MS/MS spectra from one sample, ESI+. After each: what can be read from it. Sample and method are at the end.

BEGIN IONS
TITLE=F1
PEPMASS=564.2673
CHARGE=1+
70.0655 46 C4H8N+
74.0603 15 C3H8NO+
120.0809 9 C8H10N+
153.1025 5 C8H13N2O+
186.0915 4 C12H12NO+
187.1079 100 C8H15N2O3+
188.1114 4
231.1131 8 C13H15N2O2+
249.1234 14 C13H17N2O3+
277.1183 5 C14H17N2O4+
288.1552 8 C12H22N3O5+
END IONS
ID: Likely formula C26H37N5O9 ([M+H]+, ion C26H38N5O9+). Class: Polypeptides. RT 2.2 min.
Chance of each structure for C26H37N5O9 [M+H]+: CC(NC(=O)C1CCCN1C(=O)C(NC(=O)C(Cc1ccccc1)NC(=O)C(N)CCC(=O)O)C(C)O)C(=O)O (in silico), p=0.20; none of these, p=0.80

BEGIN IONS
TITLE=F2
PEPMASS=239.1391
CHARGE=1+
84.0810 5 C5H10N+ loss of C7H9NO3
86.0966 5 C5H12N+ loss of C7H7NO3
89.0598 6
175.1232 36 C11H15N2+ loss of CH2O2 + H2O
221.1288 100 C12H17N2O2+ loss of H2O
222.1322 6
239.1392 21 precursor
END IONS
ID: Likely formula C12H18N2O3 ([M+H]+, ion C12H19N2O3+). RT 2.2 min.

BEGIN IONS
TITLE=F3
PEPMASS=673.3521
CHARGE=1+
70.0654 38 C4H8N+
72.0811 48 C4H10N+
84.0810 17 C5H10N+
86.0965 30 C5H12N+
87.0554 100 C3H7N2O+
129.1023 21 C6H13N2O+
171.1493 15 C9H19N2O+
172.0723 19 C6H10N3O3+
173.0555 29 C6H9N2O4+
244.1284 9 C10H18N3O4+
269.0876 21
287.0981 86
341.1463 25
358.1721 29
386.1673 52
440.2123 14
468.2101 14 C20H30N5O8+
485.2349 20 C20H33N6O8+ loss of C8H16N2O3
END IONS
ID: Likely formula C28H48N8O11 ([M+H]+, ion C28H49N8O11+). RT 2.2 min.

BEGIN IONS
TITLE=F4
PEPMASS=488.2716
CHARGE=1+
72.0811 100 C4H10N+
86.0965 61 C5H12N+
132.1020 19 C6H14NO2+
141.0659 6 C6H9N2O2+
143.1180 31 C7H15N2O+
159.0766 30 C6H11N2O3+
171.1129 32 C8H15N2O2+
187.0715 35 C7H11N2O4+
200.1394 23 C9H18N3O2+
203.1392 10 C9H19N2O3+
228.1344 10 C10H18N3O3+
245.1859 9 C12H25N2O3+
258.1084 9 C10H16N3O5+
261.1446 8 C11H21N2O5+
286.1394 39 C12H20N3O5+
318.1662 5 C13H24N3O6+ loss of C8H14N2O2
329.1817 7 C14H25N4O5+ loss of C7H13NO3
357.1771 13 C15H25N4O6+ loss of C6H13NO2
END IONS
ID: Likely formula C21H37N5O8 ([M+H]+, ion C21H38N5O8+). RT 2.2 min.
Chance of each structure for C21H37N5O8 [M+H]+: CC(C)CC(NC(=O)C(C)NC(=O)C(CC(=O)O)NC(=O)C(C)NC(=O)C(N)C(C)C)C(=O)O (in silico), p=0.10; none of these, p=0.90

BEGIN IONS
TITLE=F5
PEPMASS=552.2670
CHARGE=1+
70.0655 100 C4H8N+
74.0603 4 C3H8NO+
120.0808 8 C8H10N+
171.1129 31 C8H15N2O2+
185.0921 8 C8H13N2O3+
199.1078 36 C9H15N2O3+
203.1027 7 C8H15N2O4+
207.1129 20 C11H15N2O2+
221.1133 11 C8H17N2O5+
282.1445 13 C13H20N3O4+
300.1549 11 C13H22N3O5+
318.1658 47 C13H24N3O6+
END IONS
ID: Likely formula C25H37N5O9 ([M+H]+, ion C25H38N5O9+). RT 2.3 min.
Chance of each structure for C25H37N5O9 [M+H]+: CC(O)C(NC(=O)C(NC(=O)C1CCCN1C(=O)C(Cc1ccccc1)NC(=O)C(N)CO)C(C)O)C(=O)O (in silico), p=0.20; none of these, p=0.80

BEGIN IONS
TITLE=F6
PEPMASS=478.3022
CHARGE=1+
70.0655 67 C4H8N+
72.0810 19 C4H10N+
84.0445 6 C4H6NO+
84.0809 91 C5H10N+
86.0966 38 C5H12N+
101.1073 9 C5H13N2+
110.0713 13 C5H8N3+
120.0809 20 C8H10N+
129.1023 100 C6H13N2O+
136.0755 6 C8H10NO+
197.1651 6 C11H21N2O+
217.1186 13 C9H17N2O4+
231.1493 6 C14H19N2O+
233.1666 10
261.1593 6 C15H21N2O2+
276.1694 9 C15H22N3O2+
279.1337 23 C14H19N2O4+ loss of C10H21N3O
478.3041 22 precursor
END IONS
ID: Likely formula C24H39N5O5 ([M+H]+, ion C24H40N5O5+). RT 2.3 min.

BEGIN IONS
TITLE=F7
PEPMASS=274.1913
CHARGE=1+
70.0656 4 C4H8N+
84.0809 5 C5H10N+ loss of C11H14N2O
86.0965 9 C5H12N+ loss of C11H12N2O
120.0810 4 C8H10N+ loss of C8H14N2O
149.1075 82 C9H13N2+ loss of C7H11NO
150.1154 33 C9H14N2+•
274.1912 100 precursor
END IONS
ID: Level 4: C16H23N3O | [M+H]+. RT 2.3 min.

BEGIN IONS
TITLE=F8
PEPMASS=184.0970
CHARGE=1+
96.0808 4 C6H10N+ loss of C3H4O3
110.0601 17 C6H8NO+ loss of C3H6O2
122.0965 6 C8H12N+ loss of CH2O3
124.0758 100 C7H10NO+ loss of C2H4O2
138.0914 26 C8H12NO+ loss of CH2O2
166.0864 28 C9H12NO2+ loss of H2O
184.0970 67 precursor
END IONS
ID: Likely formula C9H13NO3 ([M+H]+, ion C9H14NO3+). RT 2.3 min.
Chance of each structure for C9H13NO3 [M+H]+: CC1(C)OC(=O)C2C(=O)NCCC21, p=0.07; O=C(O)CC12CCCN1C(=O)CC2 (in silico), p=0.04; none of these, p=0.89

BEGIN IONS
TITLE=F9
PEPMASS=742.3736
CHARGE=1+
86.0966 63 C5H12N+
110.0714 49 C5H8N3+
131.0816 11 C5H11N2O2+
156.0770 100 C6H10N3O2+
159.0767 12 C6H11N2O3+
227.1390 5 C11H19N2O3+
251.1504 5 C12H19N4O2+
269.1608 14 C12H21N4O3+
272.1605 5 C12H22N3O4+
298.1396 5 C13H20N3O5+
316.1501 4 C13H22N3O6+
END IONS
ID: Composition C31H52N9O12+; not identified further. RT 2.4 min.

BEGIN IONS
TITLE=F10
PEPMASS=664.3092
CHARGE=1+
70.0654 20 C4H8N+
101.0710 5 C4H9N2O+
110.0713 41 C5H8N3+
120.0808 23 C8H10N+
136.0758 8 C8H10NO+
156.0769 100 C6H10N3O2+
166.0613 5 C7H8N3O2+
207.1245 4 C10H15N4O+
235.1191 70 C11H15N4O2+
237.1235 50 C12H17N2O3+
253.1295 71 C11H17N4O3+
254.1325 5
265.1183 14 C13H17N2O4+
400.1976 5
END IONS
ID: Likely formula C33H41N7O8 ([M+H]+, ion C33H42N7O8+). Class: Polypeptides. RT 2.4 min.
Chance of each structure for C33H41N7O8 [M+H]+: CC(O)C(N)C(=O)NC(Cc1ccc(O)cc1)C(=O)NC(Cc1ccccc1)C(=O)N1CCCC1C(=O)NC(Cc1cnc[nH]1)C(=O)O (in silico), p=0.21; none of these, p=0.79

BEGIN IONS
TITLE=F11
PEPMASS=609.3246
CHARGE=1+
70.0655 15 C4H8N+
72.0812 6 C4H10N+
84.0810 42 C5H10N+
86.0966 26 C5H12N+
87.0555 6 C3H7N2O+
120.0811 9 C8H10N+
129.1023 100 C6H13N2O+
136.0755 10 C8H10NO+
173.1287 48 C8H17N2O2+
201.1231 12 C9H17N2O3+
209.0921 11 C10H13N2O3+
226.1187 36 C10H16N3O3+
244.1290 25 C10H18N3O4+
245.1138 6
294.1808 9 C15H24N3O3+
609.3221 13 precursor
END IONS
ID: Composition C28H45N6O9+; not identified further. RT 2.4 min.

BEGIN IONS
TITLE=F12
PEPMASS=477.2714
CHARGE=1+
70.0655 19 C4H8N+
72.0811 49 C4H10N+
84.0810 6 C5H10N+
86.0965 15 C5H12N+
116.0707 60 C5H10NO2+
120.0812 4 C8H10N+
129.1023 5 C6H13N2O+
136.0758 100 C8H10NO+
137.0794 5
171.1493 46 C9H19N2O+
199.1442 44 C10H19N2O2+
215.1396 7 C10H19N2O3+
279.1337 57 C14H19N2O4+ loss of C10H18N2O2
280.1376 6
317.1859 7 C18H25N2O3+ loss of C6H12N2O3
362.2073 7 C19H28N3O4+ loss of C5H9NO2
END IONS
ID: Likely formula C24H36N4O6 ([M+H]+, ion C24H37N4O6+). RT 2.5 min.
Chance of each structure for C24H36N4O6 [M+H]+: CC(C)C(N)C(=O)NC(C(=O)NC(Cc1ccc(O)cc1)C(=O)N1CCCC1C(=O)O)C(C)C (in silico), p=0.19; none of these, p=0.81

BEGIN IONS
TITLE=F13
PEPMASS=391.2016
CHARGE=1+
56.0500 22 C3H6N+
70.0655 32 C4H8N+
72.0811 22 C4H10N+
74.0603 18 C3H8NO+
84.0809 23 C5H10N+
86.0965 57 C5H12N+
104.0529 54 C4H10NS+
116.0707 15 C5H10NO2+
120.0808 23 C8H10N+
127.0866 100 C6H11N2O+
129.1022 17 C6H13N2O+
132.1021 16 C6H14NO2+
143.1180 30 C7H15N2O+
149.0235 40 C8H5O3+
175.0901 69 C7H15N2OS+
189.1234 34 C8H17N2O3+
203.0849 29
260.1067 16 C10H18N3O3S+ loss of C6H13NO2
END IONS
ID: Likely formula C16H30N4O5S ([M+H]+, ion C16H31N4O5S+). RT 2.5 min.

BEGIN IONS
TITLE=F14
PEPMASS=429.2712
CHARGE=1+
70.0655 69 C4H8N+
72.0811 5 C4H10N+
86.0966 7 C5H12N+
173.1286 20 C8H17N2O2+
229.1549 100 C11H21N2O3+
230.1583 6
END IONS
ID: Likely formula C20H36N4O6 ([M+H]+, ion C20H37N4O6+). RT 2.5 min.
Chance of each structure for C20H36N4O6 [M+H]+: CCC(C)C(NC(=O)C1CCCN1C(=O)C(NC(=O)C(N)C(C)O)C(C)C)C(=O)O (in silico), p=0.09; CC(C)CC(NC(=O)C1CCCN1C(=O)C(NC(=O)C(N)C(C)O)C(C)C)C(=O)O (in silico), p=0.03; none of these, p=0.88

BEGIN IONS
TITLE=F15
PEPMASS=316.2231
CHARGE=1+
86.0965 85 C5H12N+
132.1020 7 C6H14NO2+ loss of C9H16N2O2
157.1337 100 C8H17N2O+ loss of C7H13NO3
158.1373 4
185.1286 25 C9H17N2O2+ loss of C6H13NO2
END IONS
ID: Likely formula C15H29N3O4 ([M+H]+, ion C15H30N3O4+). RT 2.5 min.
Chance of each structure for C15H29N3O4 [M+H]+: Ala-Ile-Ile, CCC(C)C(NC(=O)C(NC(=O)C(C)N)C(C)CC)C(=O)O, p=0.08; Ala-Ile-Leu, CCC(C)C(NC(=O)C(C)N)C(=O)NC(CC(C)C)C(=O)O, p=0.06; Ala-Leu-Ile, CCC(C)C(NC(=O)C(CC(C)C)NC(=O)C(C)N)C(=O)O, p=0.05; Ala-Leu-Leu, CC(C)CC(NC(=O)C(CC(C)C)NC(=O)C(C)N)C(=O)O, p=0.03; none of these, p=0.78

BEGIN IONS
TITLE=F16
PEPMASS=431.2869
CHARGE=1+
70.0655 26 C4H8N+
72.0811 32 C4H10N+
74.0603 22 C3H8NO+
84.0810 11 C5H10N+
86.0966 100 C5H12N+
110.0713 5 C5H8N3+
118.0864 6 C5H12NO2+
120.0810 5 C8H10N+
129.1024 12 C6H13N2O+
143.1179 5 C7H15N2O+
173.1287 26 C8H17N2O2+
185.1649 33 C10H21N2O+
201.1234 22 C9H17N2O3+
213.1597 16 C11H21N2O2+
219.1342 46 C9H19N2O4+
229.1545 5 C11H21N2O3+
231.1713 7 C11H23N2O3+
314.2075 5 C15H28N3O4+ loss of C5H11NO2
END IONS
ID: Likely formula C20H38N4O6 ([M+H]+, ion C20H39N4O6+). RT 2.5 min.

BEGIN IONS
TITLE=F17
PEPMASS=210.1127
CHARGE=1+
70.0655 8 C4H8N+ loss of C7H8O3
72.0811 5 C4H10N+ loss of C7H6O3
86.0966 14 C5H12N+ loss of C6H4O3
95.0857 8 C7H11+ loss of C4H5NO3
96.0808 4 C6H10N+ loss of C5H6O3
123.0807 5 C8H11O+ loss of C3H5NO2
124.0758 100 C7H10NO+ loss of C4H6O2
164.1073 37 C10H14NO+ loss of CH2O2
165.0909 8 C10H13O2+ loss of CH3NO
167.0944 5
168.1022 5 C9H14NO2+ loss of C2H2O
192.1020 28 C11H14NO2+ loss of H2O
210.1122 32 precursor
END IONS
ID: Composition C11H16NO3+; not identified further. RT 2.5 min.

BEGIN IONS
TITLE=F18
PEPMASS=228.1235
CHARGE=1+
70.0655 29 C4H8N+ loss of C7H10O4
72.0811 10 C4H10N+ loss of C7H8O4
84.0811 5 C5H10N+ loss of C6H8O4
86.0966 24 C5H12N+ loss of C6H6O4
95.0856 9 C7H11+ loss of C4H7NO4
105.0702 7 C8H9+ loss of C3H9NO4
110.0715 4
124.0758 100 C7H10NO+ loss of C4H8O3
164.1071 48 C10H14NO+ loss of CH2O2 + H2O
165.0909 4 C10H13O2+ loss of CH5NO2
192.1020 49 C11H14NO2+ loss of 2 H2O
210.1127 65 C11H16NO3+ loss of H2O
228.1227 10 precursor
END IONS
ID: Composition C11H18NO4+; not identified further. RT 2.5 min.

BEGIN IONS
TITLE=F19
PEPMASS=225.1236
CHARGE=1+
70.0655 12 C4H8N+ loss of C7H9NO3
72.0811 35 C4H10N+ loss of C7H7NO3
84.0809 42 C5H10N+ loss of C6H7NO3
86.0965 39 C5H12N+ loss of C6H5NO3
110.0599 16 C6H8NO+ loss of C5H9NO2
120.0807 21 C8H10N+ loss of C3H7NO3
124.0758 100 C7H10NO+ loss of C4H7NO2
125.0845 22
126.0916 24 C7H12NO+ loss of C4H5NO2
140.0996 14
147.0917 18 C9H11N2+ loss of C2H6O3
166.0499 28 C8H8NO3+ loss of C3H9N
166.0863 61 C9H12NO2+ loss of C2H5NO
180.1018 23 C10H14NO2+ loss of CH3NO
183.1131 32 C9H15N2O2+ loss of C2H2O
195.1128 16 C10H15N2O2+ loss of CH2O
208.0970 30 C11H14NO3+ loss of NH3
225.1238 18 precursor
END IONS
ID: Likely formula C11H16N2O3 ([M+H]+, ion C11H17N2O3+). RT 2.6 min.

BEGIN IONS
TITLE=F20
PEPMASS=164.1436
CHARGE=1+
94.0650 1 C6H8N+ loss of C5H10
108.0807 1 C7H10N+ loss of C4H8
120.0808 3 C8H10N+ loss of C3H8
121.0889 1
122.0965 4 C8H12N+ loss of C3H6
134.0964 1 C9H12N+ loss of C2H6
135.1044 10 C9H13N+•
136.0765 1
136.1123 15 C9H14N+ loss of C2H4
137.1156 1
140.9815 1
141.9786 1
149.1201 3 C10H15N+•
164.1436 100 precursor
END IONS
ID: Likely formula C11H17N ([M+H]+, ion C11H18N+). RT 2.6 min.

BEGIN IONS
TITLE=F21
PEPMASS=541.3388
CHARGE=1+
70.0655 9 C4H8N+
72.0811 6 C4H10N+
84.0809 12 C5H10N+
86.0966 7 C5H12N+
98.0966 9 C6H12N+
112.1122 33 C7H14N+
129.1024 7 C6H13N2O+
129.1387 28 C7H17N2+
151.0757 10 C9H11O2+
155.1179 8 C8H15N2O+
191.0704 100 C11H11O3+
192.0737 7
247.1438 5 C14H19N2O2+
248.1282 21 C14H18NO3+
319.2014 7 C18H27N2O3+
362.2445 7 C20H32N3O3+ loss of C10H13NO2
377.2552 12 C20H33N4O3+ loss of C10H12O2
541.3389 64 precursor
END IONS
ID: Likely formula C30H44N4O5 ([M+H]+, ion C30H45N4O5+). RT 2.6 min.

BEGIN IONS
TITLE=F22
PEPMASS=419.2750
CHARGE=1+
70.0655 19 C4H8N+
72.0811 83 C4H10N+
84.0445 5 C4H6NO+
84.0809 100 C5H10N+
86.0966 35 C5H12N+
89.0599 5 C4H9O2+
101.1072 4 C5H13N2+
110.0714 5
113.0598 42 C6H9O2+
120.0806 6 C8H10N+
129.1023 9 C6H13N2O+
348.2023 26 C16H30NO7+ loss of C4H9N
402.2490 34 C20H36NO7+ loss of NH3
403.2531 4
419.2753 46 precursor
END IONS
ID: Tentative composition C20H39N2O7+. RT 2.6 min.

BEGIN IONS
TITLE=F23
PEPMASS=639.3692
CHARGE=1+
70.0655 72 C4H8N+
72.0812 19 C4H10N+
84.0809 16 C5H10N+
86.0965 49 C5H12N+
89.0598 64 C4H9O2+
110.0715 15 C5H8N3+
120.0810 21 C8H10N+
129.1025 7 C6H13N2O+
133.0859 46 C6H13O3+
136.0758 9 C8H10NO+
141.1027 21 C7H13N2O+
169.0979 8 C8H13N2O2+
199.1805 7 C11H23N2O+
227.1748 7 C12H23N2O2+
235.1083 6 C12H15N2O3+
245.1131 72 C10H17N2O5+
342.1658 100 C15H24N3O6+
413.2029 9 C18H29N4O7+
END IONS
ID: Likely formula C30H50N6O9 ([M+H]+, ion C30H51N6O9+). Class: Polypeptides. RT 2.6 min.

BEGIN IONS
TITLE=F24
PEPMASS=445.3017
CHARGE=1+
72.0811 37 C4H10N+
84.0809 4 C5H10N+
86.0966 100 C5H12N+
87.0442 6 C4H7O2+
89.0598 21
90.0551 4 C3H8NO2+
103.0390 19 C4H7O3+
133.0860 12
159.0919 9 C10H11N2+
199.1806 28 C11H23N2O+
201.1235 5 C9H17N2O3+
203.1393 15 C9H19N2O3+
215.1394 19 C10H19N2O3+
219.1343 16 C9H19N2O4+
227.1757 32 C12H23N2O2+
243.1340 21 C11H19N2O4+
END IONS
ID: Likely formula C21H40N4O6 ([M+H]+, ion C21H41N4O6+). RT 2.6 min.

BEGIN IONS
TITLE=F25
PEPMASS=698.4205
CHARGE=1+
70.0655 63 C4H8N+
72.0812 12 C4H10N+
84.0808 5 C5H10N+
86.0966 80 C5H12N+
110.0714 4 C5H8N3+
112.0869 4 C5H10N3+
113.0709 15 C5H9N2O+
115.0867 16 C5H11N2O+
138.0665 4 C6H8N3O+
169.1337 5 C9H17N2O+
208.1445 5 C11H18N3O+
215.1391 40 C10H19N2O3+
253.1662 100 C12H21N4O2+
270.1936 31
412.3083 5
484.2886 84
485.2880 11
698.4206 44 precursor
END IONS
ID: Likely formula C31H55N9O9 ([M+H]+, ion C31H56N9O9+). RT 2.6 min.

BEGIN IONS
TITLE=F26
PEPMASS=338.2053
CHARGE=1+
70.0655 20 C4H8N+
72.0811 14 C4H10N+
84.0446 5 C4H6NO+
84.0810 15 C5H10N+
86.0966 31 C5H12N+
110.0715 11 C5H8N3+
120.0809 9 C8H10N+
124.0759 7 C7H10NO+
129.1022 10 C6H13N2O+
144.1384 10 C8H18NO+ loss of C7H11N2NaO3
154.0840 10 C6H13NNaO2+ loss of C9H16N2O2
164.0708 8 C9H10NO2+ loss of C6H19N2NaO2
170.0606 5 C11H8NO+ loss of C4H21N2NaO3
182.0809 8 C9H12NO3+ loss of C6H17N2NaO
220.0968 6
225.1212 70 C9H18N2NaO3+ loss of C6H11NO
321.1449 19
338.2056 100 precursor
END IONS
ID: Likely formula C15H29N3O4 ([M+Na]+, ion C15H29N3NaO4+). RT 2.7 min.

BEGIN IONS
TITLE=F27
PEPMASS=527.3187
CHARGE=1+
70.0655 40 C4H8N+
86.0966 51 C5H12N+
141.1023 5 C7H13N2O+
155.1182 10 C8H15N2O+
183.1129 10 C9H15N2O2+
187.1079 90 C8H15N2O3+
200.1395 100 C9H18N3O2+
201.1428 4
228.1346 70 C10H18N3O3+
300.1918 6 C14H26N3O4+
341.2188 23 C16H29N4O4+ loss of C8H14N2O3
END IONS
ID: Likely formula C24H42N6O7 ([M+H]+, ion C24H43N6O7+). RT 2.7 min.

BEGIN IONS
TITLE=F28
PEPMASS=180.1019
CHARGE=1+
56.9653 4
72.0810 2 C4H10N+ loss of C6H4O2
97.9914 2
106.9982 2
110.0965 2 C7H12N+ loss of C3H2O2
111.9685 5
120.0810 15 C8H10N+ loss of C2H4O2
121.0889 9 C8H11N+•
129.9791 2
132.0480 12
134.0965 3 C9H12N+ loss of CH2O2
136.0759 1 C8H10NO+ loss of C2H4O
136.1122 4 C9H14N+ loss of CO2
138.0916 16 C8H12NO+ loss of C2H2O
162.0912 5 C10H12NO+ loss of H2O
162.1280 2
164.0707 18 C9H10NO2+ loss of CH4
180.1021 100 precursor
END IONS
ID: Composition C10H14NO2+; not identified further. RT 2.8 min.

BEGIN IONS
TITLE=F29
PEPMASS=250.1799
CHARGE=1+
59.0496 39 C3H7O+ loss of C12H17NO
70.0655 15 C4H8N+ loss of C11H16O2
72.0810 40 C4H10N+ loss of C11H14O2
84.0809 24 C5H10N+ loss of C10H14O2
86.0966 39 C5H12N+ loss of C10H12O2
91.0544 14 C7H7+ loss of C8H17NO2
113.0599 50 C6H9O2+ loss of C9H15N
113.9636 12
117.0907 5 C6H13O2+ loss of C9H11N
120.0809 36 C8H10N+ loss of C7H14O2
124.0759 26 C7H10NO+ loss of C8H14O
125.0840 5
131.9742 5
164.9999 19
206.1094 18
232.0947 18
232.1691 7 C15H22NO+ loss of H2O
250.1803 100 precursor
END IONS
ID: Likely formula C15H23NO2 ([M+H]+, ion C15H24NO2+). RT 2.8 min.

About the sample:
Species: Homo sapiens
MS platform: Q Exactive
Study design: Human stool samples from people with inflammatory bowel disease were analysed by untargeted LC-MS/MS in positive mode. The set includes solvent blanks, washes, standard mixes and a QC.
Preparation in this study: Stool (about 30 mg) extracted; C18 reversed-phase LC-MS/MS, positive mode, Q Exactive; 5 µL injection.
Sample metadata: material: feces; method: C18 reversed-phase, positive mode, Q Exactive; clinical group: inflammatory bowel disease
Project: SEED - Hyperbaric
